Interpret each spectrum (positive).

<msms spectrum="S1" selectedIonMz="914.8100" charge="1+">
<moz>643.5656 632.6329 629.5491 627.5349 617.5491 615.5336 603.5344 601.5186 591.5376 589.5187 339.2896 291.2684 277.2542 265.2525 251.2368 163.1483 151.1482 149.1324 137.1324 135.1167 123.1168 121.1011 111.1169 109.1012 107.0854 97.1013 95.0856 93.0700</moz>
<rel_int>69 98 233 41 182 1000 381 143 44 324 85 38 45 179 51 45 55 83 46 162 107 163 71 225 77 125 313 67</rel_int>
<ann>"C42H75O4+" "C42H82NO2+" "C41H73O4+" "C41H71O4+" "C40H73O4+" "C40H71O4+" "C39H71O4+" "C39H69O4+" "C38H71O4+" "C38H69O4+" "C21H39O3+" "" "C19H33O+" "C18H33O+" "C17H31O+" "C12H19+" "C11H19+" "C11H17+" "C10H17+" "C10H15+" "C9H15+" "C9H13+" "C8H15+" "C8H13+" "C8H11+" "C7H13+" "C7H11+" "C7H9+"</ann>
</msms>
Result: [M+NH4]+ of TG 55:4, C58H104O6 (rule-based lipid annotation). Elutes at 4275 s.

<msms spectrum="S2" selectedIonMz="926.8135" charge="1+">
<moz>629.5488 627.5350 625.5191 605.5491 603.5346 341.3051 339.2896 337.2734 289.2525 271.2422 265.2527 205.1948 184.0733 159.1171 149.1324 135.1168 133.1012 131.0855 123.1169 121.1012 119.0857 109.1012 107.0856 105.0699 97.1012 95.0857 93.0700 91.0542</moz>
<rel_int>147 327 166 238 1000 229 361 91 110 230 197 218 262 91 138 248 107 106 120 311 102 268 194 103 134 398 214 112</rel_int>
<ann>"C41H73O4+" "C41H71O4+" "C41H69O4+" "C39H73O4+" "C39H71O4+" "C21H41O3+" "C21H39O3+" "C21H37O3+" "C20H33O+" "C20H31+" "C18H33O+" "C15H25+" "" "C12H15+" "C11H17+" "C10H15+" "C10H13+" "C10H11+" "C9H15+" "C9H13+" "C9H11+" "C8H13+" "C8H11+" "C8H9+" "C7H13+" "C7H11+" "C7H9+" "C7H7+"</ann>
</msms>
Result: [M+NH4]+ of TG 56:5, C59H104O6 (rule-based lipid annotation). Elutes at 4289 s.

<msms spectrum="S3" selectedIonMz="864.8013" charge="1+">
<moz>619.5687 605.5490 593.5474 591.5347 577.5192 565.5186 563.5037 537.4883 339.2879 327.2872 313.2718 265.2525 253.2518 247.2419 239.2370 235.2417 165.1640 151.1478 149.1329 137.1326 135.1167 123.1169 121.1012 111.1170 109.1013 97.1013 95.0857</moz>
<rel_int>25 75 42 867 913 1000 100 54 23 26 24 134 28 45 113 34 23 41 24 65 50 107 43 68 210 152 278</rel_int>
<ann>"" "C39H73O4+" "C38H73O4+" "C38H71O4+" "C37H69O4+" "C36H69O4+" "C36H67O4+" "C34H65O4+" "" "" "" "C18H33O+" "" "C18H31+" "C16H31O+" "" "" "C11H19+" "" "C10H17+" "C10H15+" "C9H15+" "C9H13+" "C8H15+" "C8H13+" "C7H13+" "C7H11+"</ann>
</msms>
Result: Level 3: TG 51:1 | C54H102O6 | [M+NH4]+. Elutes at 4298 s.

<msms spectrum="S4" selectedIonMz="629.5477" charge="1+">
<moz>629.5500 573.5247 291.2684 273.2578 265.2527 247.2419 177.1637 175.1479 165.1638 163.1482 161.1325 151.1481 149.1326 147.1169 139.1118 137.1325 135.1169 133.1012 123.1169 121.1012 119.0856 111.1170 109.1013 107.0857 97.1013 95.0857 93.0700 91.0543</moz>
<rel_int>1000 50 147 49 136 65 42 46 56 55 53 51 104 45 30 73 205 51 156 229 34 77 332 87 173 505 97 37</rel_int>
<ann>"C41H73O4+ (precursor)" "C38H69O3+ (C3H4O lost)" "C20H35O+" "C20H33+" "C18H33O+" "C18H31+" "C13H21+" "C13H19+" "C12H21+" "C12H19+" "C12H17+" "C11H19+" "C11H17+" "C11H15+" "C9H15O+" "C10H17+" "C10H15+" "C10H13+" "C9H15+" "C9H13+" "C9H11+" "C8H15+" "C8H13+" "C8H11+" "C7H13+" "C7H11+" "C7H9+" "C7H7+"</ann>
</msms>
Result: Best ion formula, uncertain: C41H73O4+. Elutes at 4302 s.

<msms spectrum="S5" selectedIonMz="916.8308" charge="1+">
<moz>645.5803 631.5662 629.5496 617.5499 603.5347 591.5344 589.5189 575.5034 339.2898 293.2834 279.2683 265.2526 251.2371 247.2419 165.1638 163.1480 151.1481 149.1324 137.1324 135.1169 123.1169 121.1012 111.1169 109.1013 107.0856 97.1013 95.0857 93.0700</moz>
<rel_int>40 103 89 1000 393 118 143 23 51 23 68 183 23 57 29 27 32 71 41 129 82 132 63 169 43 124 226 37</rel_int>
<ann>"C42H77O4+" "C41H75O4+" "C41H73O4+" "C40H73O4+" "C39H71O4+" "C38H71O4+" "C38H69O4+" "" "C21H39O3+" "" "C19H35O+" "C18H33O+" "" "C18H31+" "" "" "" "C11H17+" "C10H17+" "C10H15+" "C9H15+" "C9H13+" "C8H15+" "C8H13+" "C8H11+" "C7H13+" "C7H11+" ""</ann>
</msms>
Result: Lipid: TG 55:3 (C58H106O6, [M+NH4]+). Elutes at 4308 s.

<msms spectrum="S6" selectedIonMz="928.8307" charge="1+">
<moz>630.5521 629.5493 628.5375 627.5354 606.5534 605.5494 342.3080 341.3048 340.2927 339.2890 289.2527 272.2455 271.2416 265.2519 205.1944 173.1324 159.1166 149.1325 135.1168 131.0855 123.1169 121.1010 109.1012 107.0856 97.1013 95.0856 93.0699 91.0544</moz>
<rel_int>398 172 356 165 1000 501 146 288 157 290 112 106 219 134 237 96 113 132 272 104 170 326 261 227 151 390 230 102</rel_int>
<ann>"" "C41H73O4+" "" "C41H71O4+" "" "C39H73O4+" "" "C21H41O3+" "" "C21H39O3+" "C20H33O+" "" "C20H31+" "C18H33O+" "C15H25+" "C13H17+" "C12H15+" "C11H17+" "C10H15+" "C10H11+" "C9H15+" "C9H13+" "C8H13+" "C8H11+" "C7H13+" "C7H11+" "C7H9+" "C7H7+"</ann>
</msms>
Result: triacylglycerol; TG 56:4; C59H106O6; [M+NH4]+. Elutes at 4318 s.

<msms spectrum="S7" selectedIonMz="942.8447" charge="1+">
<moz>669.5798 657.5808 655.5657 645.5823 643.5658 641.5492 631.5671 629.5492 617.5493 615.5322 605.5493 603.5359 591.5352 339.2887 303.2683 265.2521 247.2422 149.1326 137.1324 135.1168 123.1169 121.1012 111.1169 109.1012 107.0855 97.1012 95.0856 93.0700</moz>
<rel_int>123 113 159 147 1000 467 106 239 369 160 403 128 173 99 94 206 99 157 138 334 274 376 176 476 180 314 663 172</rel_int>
<ann>"C44H77O4+" "C43H77O4+" "C43H75O4+" "C42H77O4+" "C42H75O4+" "C42H73O4+" "C41H75O4+" "C41H73O4+" "C40H73O4+" "C40H71O4+" "C39H73O4+" "C39H71O4+" "C38H71O4+" "C21H39O3+" "C21H35O+" "C18H33O+" "C18H31+" "C11H17+" "C10H17+" "C10H15+" "C9H15+" "C9H13+" "C8H15+" "C8H13+" "C8H11+" "C7H13+" "C7H11+" "C7H9+"</ann>
</msms>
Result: [M+NH4]+ of TG 57:4, C60H108O6 (rule-based lipid annotation). Sum composition; the individual chains are not resolved. Elutes at 4324 s.

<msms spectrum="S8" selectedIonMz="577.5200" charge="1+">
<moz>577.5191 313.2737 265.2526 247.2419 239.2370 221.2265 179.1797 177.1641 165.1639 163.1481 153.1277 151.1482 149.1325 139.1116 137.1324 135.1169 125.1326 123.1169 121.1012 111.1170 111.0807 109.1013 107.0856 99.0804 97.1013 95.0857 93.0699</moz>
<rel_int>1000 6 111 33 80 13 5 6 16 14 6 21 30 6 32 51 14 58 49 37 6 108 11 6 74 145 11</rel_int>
<ann>"C37H69O4+ (precursor)" "C19H37O3+" "C18H33O+" "C18H31+" "C16H31O+" "C16H29+" "" "C13H21+" "C12H21+" "C12H19+" "C10H17O+" "C11H19+" "C11H17+" "C9H15O+" "C10H17+" "C10H15+" "C9H17+" "C9H15+" "C9H13+" "C8H15+" "C7H11O+" "C8H13+" "C8H11+" "" "C7H13+" "C7H11+" "C7H9+"</ann>
</msms>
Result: Composition C37H69O4+; not identified further. Class: Glycerolipids. Elutes at 4326 s.

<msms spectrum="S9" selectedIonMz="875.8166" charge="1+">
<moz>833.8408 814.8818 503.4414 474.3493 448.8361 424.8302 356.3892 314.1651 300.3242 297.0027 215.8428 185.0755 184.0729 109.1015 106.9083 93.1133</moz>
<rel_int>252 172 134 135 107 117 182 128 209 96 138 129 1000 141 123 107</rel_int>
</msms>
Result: No annotation. Elutes at 4327 s.

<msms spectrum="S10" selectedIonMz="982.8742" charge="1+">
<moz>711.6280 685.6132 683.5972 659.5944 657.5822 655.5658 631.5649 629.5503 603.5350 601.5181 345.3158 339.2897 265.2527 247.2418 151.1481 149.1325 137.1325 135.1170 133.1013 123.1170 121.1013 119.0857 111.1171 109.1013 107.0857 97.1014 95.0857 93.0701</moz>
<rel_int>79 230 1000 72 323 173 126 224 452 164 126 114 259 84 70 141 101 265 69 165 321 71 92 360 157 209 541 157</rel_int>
<ann>"C47H83O4+" "C45H81O4+" "C45H79O4+" "C43H79O4+" "C43H77O4+" "C43H75O4+" "C41H75O4+" "C41H73O4+" "C39H71O4+" "C39H69O4+" "C24H41O+" "C21H39O3+" "C18H33O+" "C18H31+" "C11H19+" "C11H17+" "C10H17+" "C10H15+" "C10H13+" "C9H15+" "C9H13+" "C9H11+" "C8H15+" "C8H13+" "C8H11+" "C7H13+" "C7H11+" "C7H9+"</ann>
</msms>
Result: [M+NH4]+ of TG 60:5, C63H112O6 (rule-based lipid annotation). Sum composition; the individual chains are not resolved. Elutes at 4338 s.

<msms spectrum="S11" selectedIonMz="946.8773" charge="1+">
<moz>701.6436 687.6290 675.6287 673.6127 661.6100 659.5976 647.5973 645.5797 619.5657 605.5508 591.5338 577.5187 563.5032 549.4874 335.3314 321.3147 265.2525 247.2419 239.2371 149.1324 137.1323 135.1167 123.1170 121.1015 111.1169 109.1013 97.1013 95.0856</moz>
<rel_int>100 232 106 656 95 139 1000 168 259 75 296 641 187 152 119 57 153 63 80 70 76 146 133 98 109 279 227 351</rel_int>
<ann>"C46H85O4+" "C45H83O4+" "C44H83O4+" "C44H81O4+" "C43H81O4+" "C43H79O4+" "C42H79O4+" "C42H77O4+" "C40H75O4+" "C39H73O4+" "C38H71O4+" "C37H69O4+" "C36H67O4+" "C35H65O4+" "C23H43O+" "C22H41O+" "C18H33O+" "C18H31+" "C16H31O+" "C11H17+" "C10H17+" "C10H15+" "C9H15+" "C9H13+" "C8H15+" "C8H13+" "C7H13+" "C7H11+"</ann>
</msms>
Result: [M+NH4]+ of TG 57:2, C60H112O6 (rule-based lipid annotation). Elutes at 4380 s.

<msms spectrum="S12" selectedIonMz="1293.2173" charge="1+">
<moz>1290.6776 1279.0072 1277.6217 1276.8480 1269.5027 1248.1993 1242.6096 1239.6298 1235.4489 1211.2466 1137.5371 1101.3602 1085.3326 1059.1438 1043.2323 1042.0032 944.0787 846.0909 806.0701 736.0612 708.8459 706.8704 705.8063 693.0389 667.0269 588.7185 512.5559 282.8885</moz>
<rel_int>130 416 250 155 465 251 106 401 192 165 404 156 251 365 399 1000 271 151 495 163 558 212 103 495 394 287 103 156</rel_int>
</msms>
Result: Unassigned. Elutes at 4404 s.

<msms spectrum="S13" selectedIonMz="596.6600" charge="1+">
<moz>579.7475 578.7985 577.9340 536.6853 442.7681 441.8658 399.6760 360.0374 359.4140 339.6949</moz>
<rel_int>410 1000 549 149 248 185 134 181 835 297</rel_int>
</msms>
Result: Unassigned. Elutes at 4446 s.

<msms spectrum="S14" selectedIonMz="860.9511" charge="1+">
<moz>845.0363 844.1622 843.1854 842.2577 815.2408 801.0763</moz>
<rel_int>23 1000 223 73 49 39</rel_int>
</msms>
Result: Unknown. Elutes at 4507 s.

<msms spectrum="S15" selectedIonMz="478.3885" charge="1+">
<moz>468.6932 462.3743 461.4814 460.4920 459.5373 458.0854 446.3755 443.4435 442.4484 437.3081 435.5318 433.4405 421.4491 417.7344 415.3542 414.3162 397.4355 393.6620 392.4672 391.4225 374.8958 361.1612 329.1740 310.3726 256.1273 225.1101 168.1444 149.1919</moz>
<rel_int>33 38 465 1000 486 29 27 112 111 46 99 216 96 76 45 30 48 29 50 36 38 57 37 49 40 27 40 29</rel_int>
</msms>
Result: Not annotated. Elutes at 4574 s.

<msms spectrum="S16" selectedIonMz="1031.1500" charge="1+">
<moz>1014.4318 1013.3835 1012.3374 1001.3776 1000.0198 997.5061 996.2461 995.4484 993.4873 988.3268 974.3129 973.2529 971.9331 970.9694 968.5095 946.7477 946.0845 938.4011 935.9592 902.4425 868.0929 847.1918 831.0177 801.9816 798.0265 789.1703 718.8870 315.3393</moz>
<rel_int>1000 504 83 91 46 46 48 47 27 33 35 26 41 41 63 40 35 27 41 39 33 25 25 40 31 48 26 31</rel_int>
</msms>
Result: Not annotated. Elutes at 4615 s.

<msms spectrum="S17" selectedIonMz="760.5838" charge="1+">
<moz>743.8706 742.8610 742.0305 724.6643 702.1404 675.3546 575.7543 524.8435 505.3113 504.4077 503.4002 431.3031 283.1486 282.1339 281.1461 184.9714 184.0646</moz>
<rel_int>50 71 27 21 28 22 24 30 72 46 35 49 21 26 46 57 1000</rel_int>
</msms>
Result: Composition C42H83NO8P+; not identified further. Elutes at 4773 s.

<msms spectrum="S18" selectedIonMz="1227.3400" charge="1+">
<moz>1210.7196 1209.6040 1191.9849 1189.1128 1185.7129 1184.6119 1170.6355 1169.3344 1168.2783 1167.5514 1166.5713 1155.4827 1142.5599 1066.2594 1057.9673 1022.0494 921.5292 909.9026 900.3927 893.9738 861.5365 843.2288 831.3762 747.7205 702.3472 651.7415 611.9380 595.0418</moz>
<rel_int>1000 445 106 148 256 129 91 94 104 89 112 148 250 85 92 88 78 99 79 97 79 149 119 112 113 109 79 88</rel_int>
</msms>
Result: Not annotated. Elutes at 4777 s.

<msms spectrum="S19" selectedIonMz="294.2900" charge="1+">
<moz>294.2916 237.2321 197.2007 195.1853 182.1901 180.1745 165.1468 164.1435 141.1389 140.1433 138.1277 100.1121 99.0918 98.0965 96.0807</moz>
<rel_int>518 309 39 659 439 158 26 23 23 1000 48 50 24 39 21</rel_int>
<ann>"C18H36N3+ (precursor)" "C15H29N2+ (C3H7N lost)" "" "C12H23N2+ (C6H13N lost)" "C12H24N+" "C12H22N+" "" "" "" "C9H18N+" "C9H16N+" "C6H14N+" "" "" ""</ann>
</msms>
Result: Likely formula C18H35N3 ([M+H]+, ion C18H36N3+). Elutes at 4842 s.

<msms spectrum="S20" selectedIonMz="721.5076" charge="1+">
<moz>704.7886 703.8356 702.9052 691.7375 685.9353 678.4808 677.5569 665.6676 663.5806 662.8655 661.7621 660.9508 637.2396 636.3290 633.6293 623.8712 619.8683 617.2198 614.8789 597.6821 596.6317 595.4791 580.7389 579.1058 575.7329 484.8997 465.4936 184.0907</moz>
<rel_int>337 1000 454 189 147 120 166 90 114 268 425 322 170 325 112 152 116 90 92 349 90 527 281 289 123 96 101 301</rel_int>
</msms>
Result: Not annotated. Elutes at 5021 s.

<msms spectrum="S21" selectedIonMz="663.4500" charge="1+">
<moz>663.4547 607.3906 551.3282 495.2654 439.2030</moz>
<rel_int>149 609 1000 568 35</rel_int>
<ann>"C42H64O4P+ (precursor)" "C38H56O4P+ (C4H8 lost)" "C34H48O4P+" "C30H40O4P+" ""</ann>
</msms>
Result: Tris(2,4-di-tert-butylphenyl)phosphate, CC(C)(C)c1ccc(OP(=O)(Oc2ccc(C(C)(C)C)cc2C(C)(C)C)Oc2ccc(C(C)(C)C)cc2C(C)(C)C)c(C(C)(C)C)c1 or a close isomer (C42H63O4P, [M+H]+). Elutes at 5106 s.
Ranked candidates for C42H63O4P [M+H]+: Tris(2,4-di-tert-butylphenyl)phosphate, CC(C)(C)c1ccc(OP(=O)(Oc2ccc(C(C)(C)C)cc2C(C)(C)C)Oc2ccc(C(C)(C)C)cc2C(C)(C)C)c(C(C)(C)C)c1: 0.47; not listed: 0.53

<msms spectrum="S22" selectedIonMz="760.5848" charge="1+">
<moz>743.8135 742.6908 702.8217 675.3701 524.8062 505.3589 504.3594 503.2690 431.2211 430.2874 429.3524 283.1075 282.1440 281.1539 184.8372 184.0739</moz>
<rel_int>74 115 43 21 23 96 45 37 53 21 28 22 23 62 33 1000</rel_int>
<ann>"" "" "" "" "" "" "" "" "" "" "" "" "" "C19H21O2+" "" "C5H15NO4P+"</ann>
</msms>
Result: PC 34:1, C42H82NO8P, [M+H]+; phosphatidylcholine by its class-specific fragments. Elutes at 5225 s.

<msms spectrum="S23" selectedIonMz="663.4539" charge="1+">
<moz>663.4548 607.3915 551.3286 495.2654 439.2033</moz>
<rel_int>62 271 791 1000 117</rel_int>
<ann>"C42H64O4P+ (precursor)" "C38H56O4P+ (C4H8 lost)" "C34H48O4P+" "C30H40O4P+" "C26H32O4P+"</ann>
</msms>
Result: Level 2: Tris(2,4-di-tert-butylphenyl)phosphate | C42H63O4P | [M+H]+ | c1cc(C(C)(C)C)cc(C(C)(C)C)c1OP(=O)(Oc1ccc(C(C)(C)C)cc1C(C)(C)C)Oc1ccc(C(C)(C)C)cc1C(C)(C)C Stereochemistry is not determined. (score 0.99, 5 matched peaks). Elutes at 5236 s.

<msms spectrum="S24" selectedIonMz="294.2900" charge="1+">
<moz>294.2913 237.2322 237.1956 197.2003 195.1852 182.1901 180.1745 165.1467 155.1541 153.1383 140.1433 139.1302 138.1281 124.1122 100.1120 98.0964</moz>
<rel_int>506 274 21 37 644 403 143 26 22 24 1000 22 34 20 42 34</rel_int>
<ann>"C18H36N3+ (precursor)" "C15H29N2+ (C3H7N lost)" "" "" "C12H23N2+ (C6H13N lost)" "C12H24N+" "C12H22N+" "" "" "" "C9H18N+" "" "" "" "C6H14N+" ""</ann>
</msms>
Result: Likely formula C18H35N3 ([M+H]+, ion C18H36N3+). Elutes at 5250 s.

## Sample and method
Organism or sample type: Homo sapiens
Instrument: LTQ Orbitrap Velos
Preparation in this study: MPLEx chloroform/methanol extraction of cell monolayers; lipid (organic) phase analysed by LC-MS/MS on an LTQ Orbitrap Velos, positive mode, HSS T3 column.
Sample metadata: treatment: mock infection; material: primary human airway epithelial cells; method: lipidomics LC-MS/MS positive mode, HSS T3 column, LTQ Orbitrap Velos; time: 12 h
Study: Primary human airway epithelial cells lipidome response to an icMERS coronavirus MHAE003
